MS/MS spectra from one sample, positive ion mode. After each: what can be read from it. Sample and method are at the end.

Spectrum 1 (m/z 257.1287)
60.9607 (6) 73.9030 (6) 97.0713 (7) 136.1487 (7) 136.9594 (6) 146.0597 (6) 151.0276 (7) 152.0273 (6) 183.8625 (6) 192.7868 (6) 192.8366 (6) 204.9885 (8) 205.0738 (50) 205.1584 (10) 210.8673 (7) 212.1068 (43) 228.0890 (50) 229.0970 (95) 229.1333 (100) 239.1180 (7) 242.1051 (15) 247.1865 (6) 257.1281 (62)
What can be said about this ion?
The ion is C15H17N2O2+. RT = 193 s.
Peak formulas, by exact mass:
  m/z 146.0597 C9H8NO+
  m/z 212.1068 C14H14NO+ (loss of CH3NO)
  m/z 228.0890 C13H12N2O2+•
  m/z 229.0970 C13H13N2O2+ (loss of C2H4)
  m/z 229.1333 C14H17N2O+ (loss of CO)
  m/z 239.1180 C15H15N2O+ (loss of H2O)
  m/z 242.1051 C14H14N2O2+•
  m/z 257.1281 C15H17N2O2+ (precursor)

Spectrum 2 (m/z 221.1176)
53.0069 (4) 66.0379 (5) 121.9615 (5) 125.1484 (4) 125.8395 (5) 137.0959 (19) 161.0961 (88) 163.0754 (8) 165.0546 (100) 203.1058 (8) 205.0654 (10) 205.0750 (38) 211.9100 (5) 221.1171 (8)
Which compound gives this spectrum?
The ion is C13H17O3+. RT = 241 s.
Peak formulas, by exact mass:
  m/z 137.0959 C9H13O+ (loss of C4H4O2)
  m/z 161.0961 C11H13O+ (loss of C2H4O2)
  m/z 163.0754 C10H11O2+ (loss of C3H6O)
  m/z 165.0546 C9H9O3+ (loss of C4H8)
  m/z 203.1058 C13H15O2+ (loss of H2O)
  m/z 221.1171 C13H17O3+ (precursor)

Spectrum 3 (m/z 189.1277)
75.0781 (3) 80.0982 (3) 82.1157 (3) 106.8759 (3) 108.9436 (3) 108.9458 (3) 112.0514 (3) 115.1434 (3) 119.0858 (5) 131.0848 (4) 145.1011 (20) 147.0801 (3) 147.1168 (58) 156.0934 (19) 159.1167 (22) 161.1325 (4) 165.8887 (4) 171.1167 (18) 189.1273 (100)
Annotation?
The ion is C13H17O+. RT = 288 s.
Peak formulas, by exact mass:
  m/z 119.0858 C9H11+ (loss of C4H6O)
  m/z 131.0848 C10H11+ (loss of C3H6O)
  m/z 145.1011 C11H13+ (loss of C2H4O)
  m/z 147.0801 C10H11O+ (loss of C3H6)
  m/z 147.1168 C11H15+ (loss of C2H2O)
  m/z 156.0934 C12H12+•
  m/z 159.1167 C12H15+ (loss of CH2O)
  m/z 161.1325 C12H17+ (loss of CO)
  m/z 171.1167 C13H15+ (loss of H2O)
  m/z 189.1273 C13H17O+ (precursor)

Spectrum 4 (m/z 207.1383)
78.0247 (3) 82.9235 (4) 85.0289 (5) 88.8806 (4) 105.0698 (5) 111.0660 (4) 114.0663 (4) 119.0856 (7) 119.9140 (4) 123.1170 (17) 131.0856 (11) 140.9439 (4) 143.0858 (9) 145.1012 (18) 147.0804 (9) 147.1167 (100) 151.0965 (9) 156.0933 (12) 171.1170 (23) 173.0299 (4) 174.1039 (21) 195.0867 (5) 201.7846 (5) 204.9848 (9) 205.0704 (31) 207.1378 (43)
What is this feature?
The ion is C13H19O2+. RT = 291 s.
Peak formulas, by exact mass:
  m/z 85.0289 C4H5O2+
  m/z 105.0698 C8H9+
  m/z 119.0856 C9H11+ (loss of C4H8O2)
  m/z 123.1170 C9H15+ (loss of C4H4O2)
  m/z 131.0856 C10H11+ (loss of C3H8O2)
  m/z 143.0858 C11H11+ (loss of C2H8O2)
  m/z 145.1012 C11H13+ (loss of C2H6O2)
  m/z 147.0804 C10H11O+ (loss of C3H8O)
  m/z 147.1167 C11H15+ (loss of C2H4O2)
  m/z 156.0933 C12H12+•
  m/z 171.1170 C13H15+ (loss of 2 H2O)
  m/z 174.1039 C12H14O+•
  m/z 207.1378 C13H19O2+ (precursor)

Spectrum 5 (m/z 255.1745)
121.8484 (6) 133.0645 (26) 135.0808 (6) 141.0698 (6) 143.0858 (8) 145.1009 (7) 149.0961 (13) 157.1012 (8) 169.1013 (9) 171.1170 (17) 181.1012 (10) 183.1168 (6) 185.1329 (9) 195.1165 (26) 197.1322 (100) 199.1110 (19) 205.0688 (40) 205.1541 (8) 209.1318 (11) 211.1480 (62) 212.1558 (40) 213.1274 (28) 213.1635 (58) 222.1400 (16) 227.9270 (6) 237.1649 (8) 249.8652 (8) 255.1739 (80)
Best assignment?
The ion is C18H23O+. RT = 516 s.
Peak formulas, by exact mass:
  m/z 133.0645 C9H9O+
  m/z 135.0808 C9H11O+
  m/z 141.0698 C11H9+
  m/z 143.0858 C11H11+
  m/z 145.1009 C11H13+
  m/z 149.0961 C10H13O+
  m/z 157.1012 C12H13+ (loss of C6H10O)
  m/z 169.1013 C13H13+ (loss of C5H10O)
  m/z 171.1170 C13H15+ (loss of C5H8O)
  m/z 181.1012 C14H13+ (loss of C4H10O)
  m/z 183.1168 C14H15+ (loss of C4H8O)
  m/z 185.1329 C14H17+ (loss of C4H6O)
  m/z 195.1165 C15H15+ (loss of C3H8O)
  m/z 197.1322 C15H17+ (loss of C3H6O)
  m/z 199.1110 C14H15O+ (loss of C4H8)
  m/z 209.1318 C16H17+ (loss of C2H6O)
  m/z 211.1480 C16H19+ (loss of C2H4O)
  m/z 212.1558 C16H20+•
  m/z 213.1274 C15H17O+ (loss of C3H6)
  m/z 213.1635 C16H21+ (loss of C2H2O)
  m/z 222.1400 C17H18+•
  m/z 255.1739 C18H23O+ (precursor)

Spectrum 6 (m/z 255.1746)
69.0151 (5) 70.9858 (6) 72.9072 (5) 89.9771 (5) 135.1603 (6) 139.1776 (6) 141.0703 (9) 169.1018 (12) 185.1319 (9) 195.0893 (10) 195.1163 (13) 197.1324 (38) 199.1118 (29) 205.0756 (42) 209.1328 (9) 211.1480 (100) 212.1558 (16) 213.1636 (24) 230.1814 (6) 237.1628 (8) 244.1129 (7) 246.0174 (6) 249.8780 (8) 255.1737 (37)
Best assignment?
The ion is C18H23O+. RT = 580 s.
Peak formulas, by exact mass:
  m/z 141.0703 C11H9+
  m/z 169.1018 C13H13+ (loss of C5H10O)
  m/z 185.1319 C14H17+ (loss of C4H6O)
  m/z 195.1163 C15H15+ (loss of C3H8O)
  m/z 197.1324 C15H17+ (loss of C3H6O)
  m/z 199.1118 C14H15O+ (loss of C4H8)
  m/z 209.1328 C16H17+ (loss of C2H6O)
  m/z 211.1480 C16H19+ (loss of C2H4O)
  m/z 212.1558 C16H20+•
  m/z 213.1636 C16H21+ (loss of C2H2O)
  m/z 237.1628 C18H21+ (loss of H2O)
  m/z 255.1737 C18H23O+ (precursor)

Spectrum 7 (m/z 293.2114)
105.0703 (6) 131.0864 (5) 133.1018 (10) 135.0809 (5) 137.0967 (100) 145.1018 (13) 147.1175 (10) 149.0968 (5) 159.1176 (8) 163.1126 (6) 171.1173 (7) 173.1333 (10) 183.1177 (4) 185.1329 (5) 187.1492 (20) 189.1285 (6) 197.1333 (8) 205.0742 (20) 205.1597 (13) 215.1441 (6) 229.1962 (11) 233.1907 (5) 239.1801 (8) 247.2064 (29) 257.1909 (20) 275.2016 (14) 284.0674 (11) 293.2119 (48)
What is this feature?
The ion is C18H29O3+. RT = 634 s.
Peak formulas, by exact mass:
  m/z 105.0703 C8H9+
  m/z 131.0864 C10H11+
  m/z 133.1018 C10H13+
  m/z 135.0809 C9H11O+
  m/z 137.0967 C9H13O+
  m/z 145.1018 C11H13+
  m/z 147.1175 C11H15+
  m/z 149.0968 C10H13O+
  m/z 159.1176 C12H15+
  m/z 163.1126 C11H15O+
  m/z 173.1333 C13H17+
  m/z 197.1333 C15H17+ (loss of C3H12O3)
  m/z 205.1597 C14H21O+ (loss of C4H8O2)
  m/z 233.1907 C16H25O+ (loss of C2H4O2)
  m/z 239.1801 C18H23+ (loss of 3 H2O)
  m/z 247.2064 C17H27O+ (loss of CH2O2)
  m/z 257.1909 C18H25O+ (loss of 2 H2O)
  m/z 293.2119 C18H29O3+ (precursor)

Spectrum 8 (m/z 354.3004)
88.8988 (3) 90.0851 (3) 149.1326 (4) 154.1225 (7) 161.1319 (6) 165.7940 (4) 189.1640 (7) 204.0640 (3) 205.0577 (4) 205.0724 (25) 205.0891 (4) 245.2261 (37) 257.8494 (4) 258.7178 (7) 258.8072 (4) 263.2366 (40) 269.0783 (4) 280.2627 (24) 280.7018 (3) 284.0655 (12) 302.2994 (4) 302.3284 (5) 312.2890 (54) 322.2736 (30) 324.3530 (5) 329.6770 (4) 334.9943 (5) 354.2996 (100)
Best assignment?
Likely formula C21H39NO3 ([M+H]+, ion C21H40NO3+). Class: Fatty Acyls. RT = 1538 s.
Peak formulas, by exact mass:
  m/z 149.1326 C11H17+
  m/z 154.1225 C9H16NO+
  m/z 161.1319 C12H17+
  m/z 189.1640 C14H21+
  m/z 245.2261 C18H29+
  m/z 263.2366 C18H31O+ (loss of C3H9NO2)
  m/z 280.2627 C18H34NO+ (loss of C3H6O2)
  m/z 312.2890 C19H38NO2+ (loss of C2H2O)
  m/z 322.2736 C20H36NO2+ (loss of CH4O)
  m/z 354.2996 C21H40NO3+ (precursor)

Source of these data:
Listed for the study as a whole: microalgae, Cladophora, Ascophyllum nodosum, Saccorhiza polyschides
Acquired on: LTQ Orbitrap
Preparation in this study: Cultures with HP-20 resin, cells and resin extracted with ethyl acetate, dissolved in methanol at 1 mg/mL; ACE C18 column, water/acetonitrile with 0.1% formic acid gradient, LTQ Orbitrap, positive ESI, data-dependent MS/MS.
Run details: extract: ethyl acetate; strain: CCAP 914-1; material: microalgal culture extract
Project: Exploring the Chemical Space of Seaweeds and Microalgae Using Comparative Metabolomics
